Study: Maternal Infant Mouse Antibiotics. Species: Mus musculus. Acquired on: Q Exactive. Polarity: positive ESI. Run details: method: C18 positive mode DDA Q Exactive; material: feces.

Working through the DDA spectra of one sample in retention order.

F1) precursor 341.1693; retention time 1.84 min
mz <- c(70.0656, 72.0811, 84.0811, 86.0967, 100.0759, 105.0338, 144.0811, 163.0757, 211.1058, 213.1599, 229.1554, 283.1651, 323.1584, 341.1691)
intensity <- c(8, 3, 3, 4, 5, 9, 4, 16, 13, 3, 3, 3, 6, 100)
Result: Likely formula C14H26N2O6 ([M+Na]+, ion C14H26N2NaO6+). This ion alone may not settle the call.
Annotated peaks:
- 70.0656 = C4H8N+
- 72.0811 = C4H10N+
- 84.0811 = C5H10N+
- 86.0967 = C5H12N+
- 100.0759 = C5H10NO+
- 105.0338 = C7H5O+
- 144.0811 = C10H10N+
- 163.0757 = C10H11O2+
- 211.1058 = C8H16N2NaO3+
- 213.1599 = C11H21N2O2+
- 229.1554 = C11H21N2O3+
- 283.1651 = C14H23N2O4+ loss of H3NaO2
- 323.1584 = C14H24N2NaO5+ loss of H2O
- 341.1691 = C14H26N2NaO6+ precursor

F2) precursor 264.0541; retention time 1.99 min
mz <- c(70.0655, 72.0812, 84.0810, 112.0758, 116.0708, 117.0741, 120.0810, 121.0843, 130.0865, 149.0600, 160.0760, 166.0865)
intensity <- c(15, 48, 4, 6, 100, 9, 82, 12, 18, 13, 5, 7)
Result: Ion formula C9H14NO6S+; adduct and structure open. This ion alone may not settle the call.
Annotated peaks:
- 166.0865 = C9H12NO2+ loss of H2O4S

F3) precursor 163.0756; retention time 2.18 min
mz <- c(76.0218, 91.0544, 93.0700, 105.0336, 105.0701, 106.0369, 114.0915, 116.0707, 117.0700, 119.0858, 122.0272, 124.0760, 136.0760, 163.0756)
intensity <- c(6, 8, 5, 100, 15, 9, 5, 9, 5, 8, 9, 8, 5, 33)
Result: Ion formula C10H11O2+; adduct and structure open.
Candidates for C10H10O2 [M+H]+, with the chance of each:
- Allyl benzoate, C=CCOC(=O)c1ccccc1 0.15
- not listed 0.85
Annotated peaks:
- 91.0544 = C7H7+ loss of C3H4O2
- 93.0700 = C7H9+ loss of C3H2O2
- 105.0336 = C7H5O+ loss of C3H6O
- 105.0701 = C8H9+ loss of C2H2O2
- 117.0700 = C9H9+ loss of CH2O2
- 119.0858 = C9H11+ loss of CO2
- 163.0756 = C10H11O2+ precursor

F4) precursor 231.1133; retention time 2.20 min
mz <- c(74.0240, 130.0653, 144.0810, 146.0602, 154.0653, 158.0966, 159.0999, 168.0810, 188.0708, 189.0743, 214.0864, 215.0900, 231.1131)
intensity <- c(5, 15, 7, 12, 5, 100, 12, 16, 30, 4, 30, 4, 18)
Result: [M+H]+ of Tetrahydroharman-3-carboxylic acid (C13H14N2O2); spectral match. CC1NC(C(=O)O)Cc2c1[nH]c1ccccc21. (Harmala alkaloids).
Annotated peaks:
- 74.0240 = C2H4NO2+
- 130.0653 = C9H8N+ indolylmethyl (quinolinium)
- 144.0810 = C10H10N+ loss of C3H5NO2
- 146.0602 = C9H8NO+ loss of C4H7NO
- 154.0653 = C11H8N+ loss of C2H7NO2
- 158.0966 = C11H12N+ loss of C2H3NO2
- 168.0810 = C12H10N+ loss of CH5NO2
- 188.0708 = C11H10NO2+ loss of C2H5N
- 214.0864 = C13H12NO2+ loss of NH3
- 231.1131 = C13H15N2O2+ precursor

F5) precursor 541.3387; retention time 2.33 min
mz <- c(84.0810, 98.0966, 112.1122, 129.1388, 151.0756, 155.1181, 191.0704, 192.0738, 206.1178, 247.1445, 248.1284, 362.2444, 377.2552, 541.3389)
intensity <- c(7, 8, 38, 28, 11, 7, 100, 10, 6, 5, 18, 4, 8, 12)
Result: Likely formula C30H44N4O5 ([M+H]+, ion C30H45N4O5+).
Annotated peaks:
- 84.0810 = C5H10N+
- 98.0966 = C6H12N+
- 112.1122 = C7H14N+
- 129.1388 = C7H17N2+
- 151.0756 = C9H11O2+
- 155.1181 = C8H15N2O+
- 191.0704 = C11H11O3+
- 206.1178 = C12H16NO2+
- 247.1445 = C14H19N2O2+
- 248.1284 = C14H18NO3+
- 362.2444 = C20H32N3O3+
- 377.2552 = C20H33N4O3+
- 541.3389 = C30H45N4O5+ precursor

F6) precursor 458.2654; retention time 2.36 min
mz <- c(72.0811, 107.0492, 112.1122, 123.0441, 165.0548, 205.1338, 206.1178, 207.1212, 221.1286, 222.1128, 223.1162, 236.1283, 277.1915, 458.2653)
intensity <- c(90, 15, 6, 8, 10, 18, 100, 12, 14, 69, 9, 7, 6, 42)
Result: Likely formula C25H35N3O5 ([M+H]+, ion C25H36N3O5+). Class: Phenols.
Candidates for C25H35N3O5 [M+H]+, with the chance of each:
- NCCCCN(CCCNC(=O)CCc1ccc(O)cc1)C(=O)CCc1ccc(O)c(O)c1 (in silico) 0.10
- NCCCCN(CCCNC(=O)CCc1ccc(O)c(O)c1)C(=O)CCc1ccc(O)cc1 (in silico) 0.06
- not listed 0.84
Annotated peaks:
- 72.0811 = C4H10N+
- 107.0492 = C7H7O+
- 112.1122 = C7H14N+
- 123.0441 = C7H7O2+
- 165.0548 = C9H9O3+
- 205.1338 = C12H17N2O+
- 206.1178 = C12H16NO2+
- 221.1286 = C12H17N2O2+
- 222.1128 = C12H16NO3+
- 236.1283 = C13H18NO3+
- 277.1915 = C16H25N2O2+
- 458.2653 = C25H36N3O5+ precursor

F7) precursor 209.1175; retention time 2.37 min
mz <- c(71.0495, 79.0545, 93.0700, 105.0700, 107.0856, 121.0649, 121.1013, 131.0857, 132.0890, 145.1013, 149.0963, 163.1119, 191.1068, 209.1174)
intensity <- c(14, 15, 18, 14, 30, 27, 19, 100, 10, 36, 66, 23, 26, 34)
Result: Ion formula C12H17O3+; adduct and structure open.
Annotated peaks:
- 71.0495 = C4H7O+
- 79.0545 = C6H7+
- 93.0700 = C7H9+
- 105.0700 = C8H9+
- 107.0856 = C8H11+
- 121.0649 = C8H9O+ loss of C4H8O2
- 131.0857 = C10H11+ loss of C2H6O3
- 145.1013 = C11H13+ loss of CH2O2 + H2O
- 149.0963 = C10H13O+ loss of C2H4O2
- 163.1119 = C11H15O+ loss of CH2O2
- 191.1068 = C12H15O2+ loss of H2O
- 209.1174 = C12H17O3+ precursor

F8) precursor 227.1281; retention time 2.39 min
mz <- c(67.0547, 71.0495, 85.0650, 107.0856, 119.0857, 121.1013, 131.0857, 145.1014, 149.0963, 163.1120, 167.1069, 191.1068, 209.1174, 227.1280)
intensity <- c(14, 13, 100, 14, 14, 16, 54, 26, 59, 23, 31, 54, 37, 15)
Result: Level 3: C12H18O4 | [M+H]+ | 12-hydroxyjasmonic acid or isomer | O=C(O)CC1CCC(=O)C1CC=CCCO. Compound class: Fatty Acyls.
Annotated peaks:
- 67.0547 = C5H7+
- 71.0495 = C4H7O+
- 85.0650 = C5H9O+
- 119.0857 = C9H11+
- 131.0857 = C10H11+ loss of C2H8O4
- 145.1014 = C11H13+ loss of CH6O4
- 149.0963 = C10H13O+ loss of C2H6O3
- 163.1120 = C11H15O+ loss of CH2O2 + H2O
- 167.1069 = C10H15O2+ loss of C2H4O2
- 191.1068 = C12H15O2+ loss of 2 H2O
- 209.1174 = C12H17O3+ loss of H2O
- 227.1280 = C12H19O4+ precursor

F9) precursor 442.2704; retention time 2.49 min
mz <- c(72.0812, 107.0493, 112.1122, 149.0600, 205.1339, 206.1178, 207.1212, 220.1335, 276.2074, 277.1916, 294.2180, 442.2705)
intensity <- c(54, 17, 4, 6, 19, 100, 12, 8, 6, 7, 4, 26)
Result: Ion formula C25H36N3O4+; adduct and structure open. Class: Phenols.
Annotated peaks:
- 72.0812 = C4H10N+
- 107.0493 = C7H7O+
- 112.1122 = C7H14N+
- 149.0600 = C9H9O2+
- 205.1339 = C12H17N2O+
- 206.1178 = C12H16NO2+
- 220.1335 = C13H18NO2+
- 276.2074 = C16H26N3O+
- 277.1916 = C16H25N2O2+
- 294.2180 = C16H28N3O2+
- 442.2705 = C25H36N3O4+ precursor

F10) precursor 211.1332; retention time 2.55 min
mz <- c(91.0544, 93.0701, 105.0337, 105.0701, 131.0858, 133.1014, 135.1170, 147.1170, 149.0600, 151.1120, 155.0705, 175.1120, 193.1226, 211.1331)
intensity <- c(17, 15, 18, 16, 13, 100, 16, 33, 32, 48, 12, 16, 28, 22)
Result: Formula C12H18O3, ion [M+H]+. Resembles Jasmonic acid (CCC=CCC1C(=O)CCC1CC(=O)O) but not peak for peak; possibly an isomer. Belongs to Lipids and lipid-like molecules / Fatty Acyls.
Annotated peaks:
- 91.0544 = C7H7+
- 93.0701 = C7H9+
- 105.0701 = C8H9+
- 131.0858 = C10H11+ loss of C2H8O3
- 133.1014 = C10H13+ loss of C2H6O3
- 147.1170 = C11H15+ loss of CH2O2 + H2O
- 151.1120 = C10H15O+ loss of C2H4O2
- 155.0705 = C8H11O3+ loss of C4H8
- 175.1120 = C12H15O+ loss of 2 H2O
- 193.1226 = C12H17O2+ loss of H2O
- 211.1331 = C12H19O3+ precursor

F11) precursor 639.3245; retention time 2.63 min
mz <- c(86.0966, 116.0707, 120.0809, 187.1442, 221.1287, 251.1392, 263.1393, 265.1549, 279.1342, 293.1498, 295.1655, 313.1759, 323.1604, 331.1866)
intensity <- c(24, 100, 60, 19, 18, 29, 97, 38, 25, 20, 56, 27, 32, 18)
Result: Likely formula C30H46N4O11 ([M+H]+, ion C30H47N4O11+). Class: Carboxylic acids and derivatives.
Candidates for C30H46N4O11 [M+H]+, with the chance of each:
- CC(C)CC(NC(=O)C(NCC(=O)C(O)C(O)C(O)CO)C(C)O)C(=O)NC(Cc1ccccc1)C(=O)N1CCCC1C(=O)O (in silico) 0.18
- not listed 0.82
Annotated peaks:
- 86.0966 = C5H12N+
- 116.0707 = C5H10NO2+
- 120.0809 = C8H10N+
- 187.1442 = C9H19N2O2+
- 221.1287 = C12H17N2O2+
- 251.1392 = C13H19N2O3+
- 263.1393 = C14H19N2O3+
- 265.1549 = C14H21N2O3+
- 279.1342 = C14H19N2O4+
- 293.1498 = C15H21N2O4+
- 295.1655 = C15H23N2O4+
- 313.1759 = C15H25N2O5+
- 323.1604 = C16H23N2O5+
- 331.1866 = C15H27N2O6+

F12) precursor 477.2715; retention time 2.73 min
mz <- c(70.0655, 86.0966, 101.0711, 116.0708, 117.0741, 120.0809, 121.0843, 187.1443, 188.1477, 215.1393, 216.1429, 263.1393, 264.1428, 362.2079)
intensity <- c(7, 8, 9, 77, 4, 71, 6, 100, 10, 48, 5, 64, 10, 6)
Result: Likely formula C24H36N4O6 ([M+H]+, ion C24H37N4O6+). Class: Polypeptides.
Candidates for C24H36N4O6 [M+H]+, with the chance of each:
- CCC(C)C(NC(=O)C(N)C(C)O)C(=O)NC(Cc1ccccc1)C(=O)N1CCCC1C(=O)O (in silico) 0.19
- CC(C)CC(NC(=O)C(N)C(C)O)C(=O)NC(Cc1ccccc1)C(=O)N1CCCC1C(=O)O (in silico) 0.03
- not listed 0.78
Annotated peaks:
- 70.0655 = C4H8N+
- 86.0966 = C5H12N+
- 101.0711 = C4H9N2O+
- 116.0708 = C5H10NO2+
- 120.0809 = C8H10N+
- 187.1443 = C9H19N2O2+
- 215.1393 = C10H19N2O3+
- 263.1393 = C14H19N2O3+
- 362.2079 = C19H28N3O4+
